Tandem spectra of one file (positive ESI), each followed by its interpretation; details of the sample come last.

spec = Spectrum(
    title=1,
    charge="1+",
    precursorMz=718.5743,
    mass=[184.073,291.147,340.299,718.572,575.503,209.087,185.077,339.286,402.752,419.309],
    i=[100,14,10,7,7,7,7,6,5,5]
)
Lipid: PC O-32:1 (C40H80NO7P, [M+H]+). Retention 8.0 min.
Annotated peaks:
  340.299 C24H38N+
  718.572 precursor

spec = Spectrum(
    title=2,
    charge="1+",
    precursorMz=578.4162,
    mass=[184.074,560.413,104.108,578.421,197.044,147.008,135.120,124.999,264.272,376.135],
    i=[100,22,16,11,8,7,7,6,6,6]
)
Level 3: LPC 22:1 | C30H60NO7P | [M+H]+. Retention 8.2 min.
Annotated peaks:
  104.108 C5H14NO+
  124.999 C2H6O4P+
  264.272 C18H34N+
  560.413 C30H59NO6P+ loss of H2O
  578.421 precursor

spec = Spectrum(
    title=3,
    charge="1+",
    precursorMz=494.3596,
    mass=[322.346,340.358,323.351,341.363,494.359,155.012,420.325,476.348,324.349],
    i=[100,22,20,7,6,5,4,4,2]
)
LPE O-20:1, C25H52NO6P, [M+H]+ (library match). Compound class: ether lysophosphatidylethanolamine. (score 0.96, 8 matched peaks). Retention 8.3 min.
Annotated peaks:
  322.346 C22H44N+
  340.358 C22H46NO+
  420.325 C22H47NO4P+ loss of C3H6O2
  476.348 C25H51NO5P+ loss of H2O
  494.359 precursor

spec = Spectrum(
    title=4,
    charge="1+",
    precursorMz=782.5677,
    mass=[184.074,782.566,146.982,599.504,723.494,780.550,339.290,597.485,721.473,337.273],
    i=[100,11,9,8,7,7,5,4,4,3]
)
[M+Na]+ of C42H82NO8P. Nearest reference: PC 34:1; the fit is partial. Class: phosphatidylcholine. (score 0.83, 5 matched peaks). Retention 8.4 min.
Annotated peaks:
  146.982 C2H5NaO4P+
  723.494 C39H73NaO8P+ loss of C3H9N
  782.566 precursor

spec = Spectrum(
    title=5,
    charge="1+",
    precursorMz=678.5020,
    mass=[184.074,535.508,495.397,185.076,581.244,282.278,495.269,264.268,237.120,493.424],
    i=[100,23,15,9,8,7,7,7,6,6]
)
Level 3: PC 28:0 | C36H72NO8P | [M+H]+. Retention 8.6 min.
Annotated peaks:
  264.268 C18H34N+
  282.278 C18H36NO+
  493.424 C31H57O4+

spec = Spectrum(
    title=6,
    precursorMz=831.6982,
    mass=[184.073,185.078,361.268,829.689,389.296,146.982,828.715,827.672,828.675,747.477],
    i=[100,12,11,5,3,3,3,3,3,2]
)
No annotation. Retention 8.7 min.

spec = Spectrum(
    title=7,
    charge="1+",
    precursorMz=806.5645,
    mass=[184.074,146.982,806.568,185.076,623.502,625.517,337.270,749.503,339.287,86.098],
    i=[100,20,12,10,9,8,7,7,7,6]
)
Ion C46H81NO8P+, likely [M+H]+ of C46H80NO8P; structure open. Likely class: Glycerophospholipids. Retention 8.7 min.
Annotated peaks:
  86.098 C5H12N+
  339.287 C21H39O3+
  806.568 precursor

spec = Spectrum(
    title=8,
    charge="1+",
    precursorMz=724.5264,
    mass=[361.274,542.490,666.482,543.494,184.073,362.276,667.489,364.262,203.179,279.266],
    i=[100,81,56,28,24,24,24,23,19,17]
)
The ion is C41H75NO7P+. Likely class: Glycerophospholipids. Retention 9.3 min.
Annotated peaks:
  203.179 C15H23+
  279.266 C19H35O+
  361.274 C23H37O3+
  666.482 C38H69NO6P+ loss of C3H6O

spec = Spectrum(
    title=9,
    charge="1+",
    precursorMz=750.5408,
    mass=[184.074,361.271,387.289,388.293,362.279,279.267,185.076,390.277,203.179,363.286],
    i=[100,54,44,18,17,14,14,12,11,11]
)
The ion is C43H77NO7P+. Likely class: Glycerophospholipids. Retention 9.3 min.
Annotated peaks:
  203.179 C15H23+
  279.267 C19H35O+
  361.271 C23H37O3+
  387.289 C25H39O3+

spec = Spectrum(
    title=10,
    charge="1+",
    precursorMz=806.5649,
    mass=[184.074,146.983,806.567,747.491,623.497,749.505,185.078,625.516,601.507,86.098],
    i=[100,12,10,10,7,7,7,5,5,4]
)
Ion C46H81NO8P+, likely [M+H]+ of C46H80NO8P; structure open. Likely class: Glycerophospholipids. Retention 9.3 min.
Annotated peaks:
  146.983 C4H4O4P+
  747.491 C43H72O8P+ loss of C3H9N
  806.567 precursor

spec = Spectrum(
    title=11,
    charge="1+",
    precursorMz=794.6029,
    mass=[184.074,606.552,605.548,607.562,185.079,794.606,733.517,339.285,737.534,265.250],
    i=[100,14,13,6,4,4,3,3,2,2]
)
ether phosphatidylcholine; PC O-38:5; C46H84NO7P; [M+H]+. Retention 9.5 min.

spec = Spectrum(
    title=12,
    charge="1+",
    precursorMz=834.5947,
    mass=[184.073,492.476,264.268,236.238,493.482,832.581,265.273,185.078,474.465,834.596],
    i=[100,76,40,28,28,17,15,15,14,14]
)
Lipid: PC 40:6 (C48H84NO8P, [M+H]+). Retention 9.6 min.
Annotated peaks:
  236.238 C16H30N+
  264.268 C18H34N+
  474.465 C32H60NO+
  834.596 precursor

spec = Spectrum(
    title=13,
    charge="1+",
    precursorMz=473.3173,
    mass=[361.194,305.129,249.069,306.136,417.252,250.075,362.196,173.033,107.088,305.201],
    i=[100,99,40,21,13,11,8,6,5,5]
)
Ion C29H46O3P+, likely [M+H]+ of C29H45O3P; structure open. Likely class: Benzene and substituted derivatives. Retention 9.8 min.
Annotated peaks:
  305.129 C17H22O3P+
  361.194 C21H30O3P+
Candidates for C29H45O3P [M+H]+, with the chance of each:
  CC(C)(C)c1ccc(OP(C)(=O)Oc2ccc(C(C)(C)C)cc2C(C)(C)C)c(C(C)(C)C)c1 (0.25)
  bis(2,4-ditert-butylphenyl) methyl phosphite, COP(Oc1ccc(C(C)(C)C)cc1C(C)(C)C)Oc1ccc(C(C)(C)C)cc1C(C)(C)C (0.14)
  Cc1cc(C(C)(C)C)c(OP(O)Oc2ccc(C(C)(C)C)cc2C(C)(C)C)c(C(C)(C)C)c1 (0.11)
  other (0.50)

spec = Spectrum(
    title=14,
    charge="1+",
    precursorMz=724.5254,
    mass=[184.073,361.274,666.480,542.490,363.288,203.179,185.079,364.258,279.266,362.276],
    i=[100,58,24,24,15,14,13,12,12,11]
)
The ion is C41H75NO7P+. Likely class: Glycerophospholipids. Retention 9.8 min.
Annotated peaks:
  203.179 C15H23+
  279.266 C19H35O+
  361.274 C23H37O3+
  363.288 C23H39O3+

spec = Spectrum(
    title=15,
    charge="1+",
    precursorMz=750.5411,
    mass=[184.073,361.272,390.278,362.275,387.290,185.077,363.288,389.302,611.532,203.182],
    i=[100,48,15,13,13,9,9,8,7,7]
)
The ion is C43H77NO7P+. Likely class: Glycerophospholipids. Retention 9.8 min.
Annotated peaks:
  203.182 C15H23+
  361.272 C23H37O3+
  363.288 C23H39O3+
  387.290 C25H39O3+

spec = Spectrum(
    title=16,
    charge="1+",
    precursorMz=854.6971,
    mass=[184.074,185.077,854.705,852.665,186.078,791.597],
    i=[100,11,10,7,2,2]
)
Lipid: PC O-42:3 (C50H96NO7P, [M+H]+). Sum composition; the individual chains are not resolved. Retention 10.2 min.

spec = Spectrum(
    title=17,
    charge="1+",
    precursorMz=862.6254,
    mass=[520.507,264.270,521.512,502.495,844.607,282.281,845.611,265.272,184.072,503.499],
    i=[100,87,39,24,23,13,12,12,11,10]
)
[M+H]+ of Hex2Cer 18:1;O2/16:0, C46H87NO13; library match, given at the level the spectrum supports. Compound class: dihexosylceramide. Retention 10.5 min.
Annotated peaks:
  264.270 C18H34N+
  282.281 C18H36NO+
  502.495 C34H64NO+
  520.507 C34H66NO2+

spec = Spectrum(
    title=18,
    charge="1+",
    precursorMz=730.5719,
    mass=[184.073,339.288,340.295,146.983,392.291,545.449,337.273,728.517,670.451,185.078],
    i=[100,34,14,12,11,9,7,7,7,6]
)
The ion is C41H81NO7P+. Likely class: Glycerophospholipids. Retention 10.8 min.
Annotated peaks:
  146.983 C4H4O4P+
  337.273 C21H37O3+
  339.288 C21H39O3+
  392.291 C20H43NO4P+

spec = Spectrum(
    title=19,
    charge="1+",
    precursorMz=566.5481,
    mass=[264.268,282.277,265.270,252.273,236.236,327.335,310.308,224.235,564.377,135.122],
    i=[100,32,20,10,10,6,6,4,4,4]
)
Fragments are those of a ceramide. Mass fits Cer 18:1;O2/18:0, C36H71NO3, as [M+H]+. Retention 11.0 min.
Annotated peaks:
  236.236 C16H30N+
  264.268 C18H34N+

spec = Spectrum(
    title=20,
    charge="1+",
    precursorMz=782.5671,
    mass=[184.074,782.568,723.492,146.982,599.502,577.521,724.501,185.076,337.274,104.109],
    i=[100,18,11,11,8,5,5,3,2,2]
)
The ion is C42H82NNaO8P+. Likely class: Glycerophospholipids. Retention 11.0 min.
Annotated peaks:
  146.982 C2H5NaO4P+
  723.492 C39H73NaO8P+ loss of C3H9N
  782.568 precursor

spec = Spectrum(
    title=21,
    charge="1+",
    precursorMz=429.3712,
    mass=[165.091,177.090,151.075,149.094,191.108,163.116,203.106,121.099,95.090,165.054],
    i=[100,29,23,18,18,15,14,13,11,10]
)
The ion is C29H49O2+. Retention 11.0 min.
Annotated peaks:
  151.075 C9H11O2+
  165.091 C10H13O2+
  177.090 C11H13O2+
  191.108 C12H15O2+
  203.106 C13H15O2+

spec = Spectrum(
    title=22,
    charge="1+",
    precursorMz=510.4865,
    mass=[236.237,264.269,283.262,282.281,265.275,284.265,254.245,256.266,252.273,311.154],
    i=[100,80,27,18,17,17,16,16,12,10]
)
[M+H]+ of Cer 32:1;O2, C32H63NO3 (rule-based lipid annotation). Sum composition; the individual chains are not resolved. Retention 11.3 min.
Annotated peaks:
  236.237 C16H30N+
  256.266 C16H34NO+
  264.269 C18H34N+
  282.281 C18H36NO+
  283.262 C18H35O2+

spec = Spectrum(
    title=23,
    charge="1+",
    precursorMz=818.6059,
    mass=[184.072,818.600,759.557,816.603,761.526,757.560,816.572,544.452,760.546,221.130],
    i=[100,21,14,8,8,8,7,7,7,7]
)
ether phosphatidylcholine; PC O-40:7; C48H84NO7P; [M+H]+. Retention 11.4 min.
Annotated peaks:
  221.130 C10H22O3P+
  544.452 C31H63NO4P+
  757.560 C46H78O6P+ loss of C2H7NO
  818.600 precursor

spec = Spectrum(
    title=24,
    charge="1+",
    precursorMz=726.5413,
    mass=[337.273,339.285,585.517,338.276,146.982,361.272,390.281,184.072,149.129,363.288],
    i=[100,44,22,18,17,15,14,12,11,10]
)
The ion is C41H77NO7P+. Likely class: Glycerophospholipids. Retention 11.7 min.
Annotated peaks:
  337.273 C21H37O3+
  361.272 C23H37O3+
  363.288 C23H39O3+

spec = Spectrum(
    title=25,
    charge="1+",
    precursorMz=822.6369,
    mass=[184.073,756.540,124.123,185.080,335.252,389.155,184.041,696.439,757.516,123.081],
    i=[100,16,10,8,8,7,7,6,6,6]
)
ether phosphatidylcholine; PC O-40:5; C48H88NO7P; [M+H]+. Only the total of carbons and double bonds is known. Retention 11.7 min.
Annotated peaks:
  123.081 C8H11O+
  184.041 C11H6NO2+
  185.080 C9H13O4+

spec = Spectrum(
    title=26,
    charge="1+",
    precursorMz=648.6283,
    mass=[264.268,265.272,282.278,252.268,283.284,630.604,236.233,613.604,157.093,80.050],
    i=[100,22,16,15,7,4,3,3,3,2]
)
ceramide; Cer 18:1;O2/24:1; C42H81NO3; [M+H]+. Double-bond positions are not determined. Retention 12.4 min.
Annotated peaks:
  252.268 C17H34N+
  264.268 C18H34N+
  282.278 C18H36NO+

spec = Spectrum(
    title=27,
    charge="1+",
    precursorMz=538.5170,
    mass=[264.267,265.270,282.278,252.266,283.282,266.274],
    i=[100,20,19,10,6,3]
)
[M+H]+ of Cer 18:1;O2/16:0, C34H67NO3 (rule-based lipid annotation). Double-bond positions are not determined. Retention 12.5 min.
Annotated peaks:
  264.267 C18H34N+
  282.278 C18H36NO+

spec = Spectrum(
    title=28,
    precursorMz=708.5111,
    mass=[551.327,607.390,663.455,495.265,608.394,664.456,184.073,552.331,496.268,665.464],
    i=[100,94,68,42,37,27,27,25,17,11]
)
Unknown. Retention 13.0 min.

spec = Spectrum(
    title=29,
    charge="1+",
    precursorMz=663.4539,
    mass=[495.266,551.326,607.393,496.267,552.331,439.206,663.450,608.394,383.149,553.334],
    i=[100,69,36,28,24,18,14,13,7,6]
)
Putatively Tris(2,4-di-tert-butylphenyl)phosphate (C42H63O4P, [M+H]+): CC(C)(C)c1ccc(OP(=O)(Oc2ccc(C(C)(C)C)cc2C(C)(C)C)Oc2ccc(C(C)(C)C)cc2C(C)(C)C)c(C(C)(C)C)c1. Class: Organic acids and derivatives > Organic phosphoric acids and derivatives. Possibly an in-source product of scan 28. Retention 13.0 min.
Annotated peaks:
  439.206 C26H32O4P+
  495.266 C30H40O4P+
  551.326 C34H48O4P+
  607.393 C38H56O4P+ loss of C4H8
  663.450 precursor

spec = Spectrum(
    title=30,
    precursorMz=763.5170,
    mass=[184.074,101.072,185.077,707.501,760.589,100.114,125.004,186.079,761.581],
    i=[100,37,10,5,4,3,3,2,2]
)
Unassigned. Retention 13.0 min.

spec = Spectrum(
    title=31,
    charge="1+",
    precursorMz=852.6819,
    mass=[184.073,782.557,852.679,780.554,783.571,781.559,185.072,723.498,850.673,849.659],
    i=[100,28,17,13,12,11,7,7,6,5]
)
[M+H]+ of PC O-42:4, C50H94NO7P (rule-based lipid annotation). Retention 13.1 min.

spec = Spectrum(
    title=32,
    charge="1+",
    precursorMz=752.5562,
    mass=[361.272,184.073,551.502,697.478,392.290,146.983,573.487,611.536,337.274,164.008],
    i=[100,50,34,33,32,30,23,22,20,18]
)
The ion is C43H79NO7P+. Likely class: Glycerophospholipids. Retention 13.1 min.
Annotated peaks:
  337.274 C21H37O3+
  361.272 C23H37O3+
  392.290 C20H43NO4P+

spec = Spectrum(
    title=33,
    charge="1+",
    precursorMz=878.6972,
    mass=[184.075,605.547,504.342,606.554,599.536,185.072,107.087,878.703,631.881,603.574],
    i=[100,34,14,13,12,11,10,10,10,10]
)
Level 3: PC O-44:5 | C52H96NO7P | [M+H]+. Retention 13.3 min.
Annotated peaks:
  107.087 C8H11+
  504.342 C26H51NO6P+
  603.574 C40H75O3+
  878.703 precursor

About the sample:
Source: Homo sapiens
Mass spectrometer: maXis
Study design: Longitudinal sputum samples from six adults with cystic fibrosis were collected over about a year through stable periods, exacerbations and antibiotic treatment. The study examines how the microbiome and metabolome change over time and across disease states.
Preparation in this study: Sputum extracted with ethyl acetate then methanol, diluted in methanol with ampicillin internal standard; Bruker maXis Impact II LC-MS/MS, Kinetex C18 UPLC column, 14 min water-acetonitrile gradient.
This injection: extract: ethyl acetate and methanol; material: sputum; clinical group: cystic fibrosis; method: Bruker maXis Impact II, C18 reversed-phase LC-MS/MS
Data set: Longitudinal CF Sputum Samples
Repository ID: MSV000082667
